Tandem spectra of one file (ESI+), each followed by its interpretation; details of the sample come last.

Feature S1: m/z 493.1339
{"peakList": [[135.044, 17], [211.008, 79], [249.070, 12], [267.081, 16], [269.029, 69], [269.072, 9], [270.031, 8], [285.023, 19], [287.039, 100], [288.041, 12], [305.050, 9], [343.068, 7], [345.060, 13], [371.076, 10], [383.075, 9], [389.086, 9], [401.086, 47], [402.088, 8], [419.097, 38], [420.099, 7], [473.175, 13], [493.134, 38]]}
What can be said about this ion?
The ion is best explained as C23H25O12+. Elutes at 129 s.
Annotated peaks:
  m/z 135.044 C8H7O2+
  m/z 211.008 C5H7O9+
  m/z 267.081 C20H11O+
  m/z 269.029 C11H9O8+
  m/z 285.023 C11H9O9+
  m/z 287.039 C11H11O9+
  m/z 305.050 C11H13O10+
  m/z 345.060 C17H13O8+
  m/z 371.076 C19H15O8+
  m/z 383.075 C20H15O8+
  m/z 389.086 C19H17O9+
  m/z 401.086 C20H17O9+
  m/z 419.097 C20H19O10+
  m/z 493.134 C23H25O12+ precursor

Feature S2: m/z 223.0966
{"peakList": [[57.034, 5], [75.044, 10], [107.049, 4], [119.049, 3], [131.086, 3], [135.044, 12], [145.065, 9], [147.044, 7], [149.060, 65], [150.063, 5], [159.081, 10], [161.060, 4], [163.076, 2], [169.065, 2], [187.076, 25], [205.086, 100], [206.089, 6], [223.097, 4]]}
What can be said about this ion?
Ion C12H15O4+, likely [M+H]+ of C12H14O4; structure open. Confidence 0.96. Elutes at 126 s.
Annotated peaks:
  m/z 57.034 C3H5O+
  m/z 75.044 C3H7O2+
  m/z 107.049 C7H7O+
  m/z 135.044 C8H7O2+
  m/z 145.065 C10H9O+
  m/z 147.044 C9H7O2+
  m/z 149.060 C9H9O2+
  m/z 159.081 C11H11O+
  m/z 187.076 C12H11O2+
  m/z 205.086 C12H13O3+
  m/z 223.097 C12H15O4+ precursor

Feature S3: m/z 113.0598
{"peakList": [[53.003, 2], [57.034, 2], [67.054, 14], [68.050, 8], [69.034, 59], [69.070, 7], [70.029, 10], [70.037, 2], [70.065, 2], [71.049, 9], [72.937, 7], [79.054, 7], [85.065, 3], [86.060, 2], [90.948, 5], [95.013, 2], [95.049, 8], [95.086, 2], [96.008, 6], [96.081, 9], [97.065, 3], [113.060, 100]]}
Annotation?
Ion formula C6H9O2+; adduct and structure open. Confidence 1.00. Elutes at 129 s.
Candidates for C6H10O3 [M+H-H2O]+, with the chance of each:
  (Hydroxyethyl)methacrylate, C=C(C)C(=O)OCCO 0.14
  not listed 0.86
Annotated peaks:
  m/z 67.054 C5H7+
  m/z 69.034 C4H5O+
  m/z 69.070 C5H9+
  m/z 71.049 C4H7O+
  m/z 85.065 C5H9O+
  m/z 95.049 C6H7O+
  m/z 113.060 C6H9O2+ precursor

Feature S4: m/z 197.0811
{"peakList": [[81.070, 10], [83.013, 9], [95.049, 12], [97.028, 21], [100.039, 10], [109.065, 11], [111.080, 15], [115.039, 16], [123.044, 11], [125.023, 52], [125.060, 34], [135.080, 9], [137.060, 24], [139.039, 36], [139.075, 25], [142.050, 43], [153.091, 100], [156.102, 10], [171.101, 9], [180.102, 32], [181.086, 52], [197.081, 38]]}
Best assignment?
Ion formula C10H13O4+; adduct and structure open. Confidence 0.99. Elutes at 132 s.
Annotated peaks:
  m/z 81.070 C6H9+
  m/z 83.013 C4H3O2+
  m/z 95.049 C6H7O+
  m/z 97.028 C5H5O2+
  m/z 109.065 C7H9O+
  m/z 111.080 C7H11O+
  m/z 115.039 C5H7O3+
  m/z 123.044 C7H7O2+
  m/z 125.023 C6H5O3+
  m/z 125.060 C7H9O2+
  m/z 135.080 C9H11O+
  m/z 137.060 C8H9O2+
  m/z 139.039 C7H7O3+
  m/z 139.075 C8H11O2+
  m/z 153.091 C9H13O2+
  m/z 197.081 C10H13O4+ precursor

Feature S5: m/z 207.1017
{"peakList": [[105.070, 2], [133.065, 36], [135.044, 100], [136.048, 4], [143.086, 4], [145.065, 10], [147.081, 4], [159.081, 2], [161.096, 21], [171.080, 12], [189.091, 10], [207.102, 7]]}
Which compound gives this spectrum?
Ion formula C12H15O3+; adduct and structure open. Confidence 1.00. Elutes at 128 s.
Annotated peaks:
  m/z 133.065 C9H9O+
  m/z 135.044 C8H7O2+
  m/z 143.086 C11H11+
  m/z 145.065 C10H9O+
  m/z 161.096 C11H13O+
  m/z 171.080 C12H11O+
  m/z 189.091 C12H13O2+
  m/z 207.102 C12H15O3+ precursor

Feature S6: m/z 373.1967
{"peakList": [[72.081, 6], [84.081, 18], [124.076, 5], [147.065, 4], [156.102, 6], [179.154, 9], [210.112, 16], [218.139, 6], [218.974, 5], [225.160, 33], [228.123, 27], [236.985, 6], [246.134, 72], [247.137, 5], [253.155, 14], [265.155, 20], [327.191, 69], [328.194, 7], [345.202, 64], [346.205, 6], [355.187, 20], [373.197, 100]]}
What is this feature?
Ion formula C17H29N2O7+; adduct and structure open. Confidence 0.99. Elutes at 125 s.
Annotated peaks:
  m/z 72.081 C4H10N+
  m/z 84.081 C5H10N+
  m/z 124.076 C7H10NO+
  m/z 147.065 C6H11O4+
  m/z 156.102 C8H14NO2+
  m/z 179.154 C11H19N2+
  m/z 210.112 C11H16NO3+
  m/z 218.139 C10H20NO4+
  m/z 225.160 C12H21N2O2+
  m/z 228.123 C11H18NO4+
  m/z 246.134 C11H20NO5+
  m/z 253.155 C13H21N2O3+
  m/z 265.155 C14H21N2O3+
  m/z 327.191 C16H27N2O5+
  m/z 345.202 C16H29N2O6+
  m/z 355.187 C17H27N2O6+
  m/z 373.197 C17H29N2O7+ precursor

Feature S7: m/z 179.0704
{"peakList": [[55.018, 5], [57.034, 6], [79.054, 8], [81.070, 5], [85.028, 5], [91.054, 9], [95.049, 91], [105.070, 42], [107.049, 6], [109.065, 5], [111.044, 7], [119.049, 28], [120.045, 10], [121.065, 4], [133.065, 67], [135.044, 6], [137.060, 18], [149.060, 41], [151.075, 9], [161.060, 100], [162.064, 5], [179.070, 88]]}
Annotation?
Ion C10H11O3+, likely [M+H]+ of C10H10O3; structure open. Confidence 0.85. Elutes at 131 s.
Annotated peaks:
  m/z 55.018 C3H3O+
  m/z 57.034 C3H5O+
  m/z 79.054 C6H7+
  m/z 81.070 C6H9+
  m/z 85.028 C4H5O2+
  m/z 91.054 C7H7+
  m/z 95.049 C6H7O+
  m/z 105.070 C8H9+
  m/z 107.049 C7H7O+
  m/z 109.065 C7H9O+
  m/z 111.044 C6H7O2+
  m/z 119.049 C8H7O+
  m/z 121.065 C8H9O+
  m/z 133.065 C9H9O+
  m/z 135.044 C8H7O2+
  m/z 137.060 C8H9O2+
  m/z 149.060 C9H9O2+
  m/z 151.075 C9H11O2+
  m/z 161.060 C10H9O2+
  m/z 179.070 C10H11O3+ precursor

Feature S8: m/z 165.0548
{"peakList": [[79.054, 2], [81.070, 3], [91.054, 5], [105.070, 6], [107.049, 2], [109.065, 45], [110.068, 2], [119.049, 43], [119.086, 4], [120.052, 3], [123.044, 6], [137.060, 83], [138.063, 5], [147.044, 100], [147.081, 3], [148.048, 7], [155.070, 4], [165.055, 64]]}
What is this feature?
Ion formula C9H9O3+; adduct and structure open. Confidence 1.00. Elutes at 128 s.
Annotated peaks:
  m/z 91.054 C7H7+
  m/z 109.065 C7H9O+
  m/z 119.049 C8H7O+
  m/z 123.044 C7H7O2+
  m/z 137.060 C8H9O2+
  m/z 147.044 C9H7O2+
  m/z 165.055 C9H9O3+ precursor

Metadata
Source: Alternaria
Mass spectrometer: Q Exactive
Preparation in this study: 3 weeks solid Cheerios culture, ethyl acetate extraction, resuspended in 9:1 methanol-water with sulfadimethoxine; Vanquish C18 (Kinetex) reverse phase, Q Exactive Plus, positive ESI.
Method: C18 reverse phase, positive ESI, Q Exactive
Material: fungal culture extract
Time: 3 weeks
Extract: ethyl acetate
Dataset: Chemical and Genetic Fungal Diversity
MassIVE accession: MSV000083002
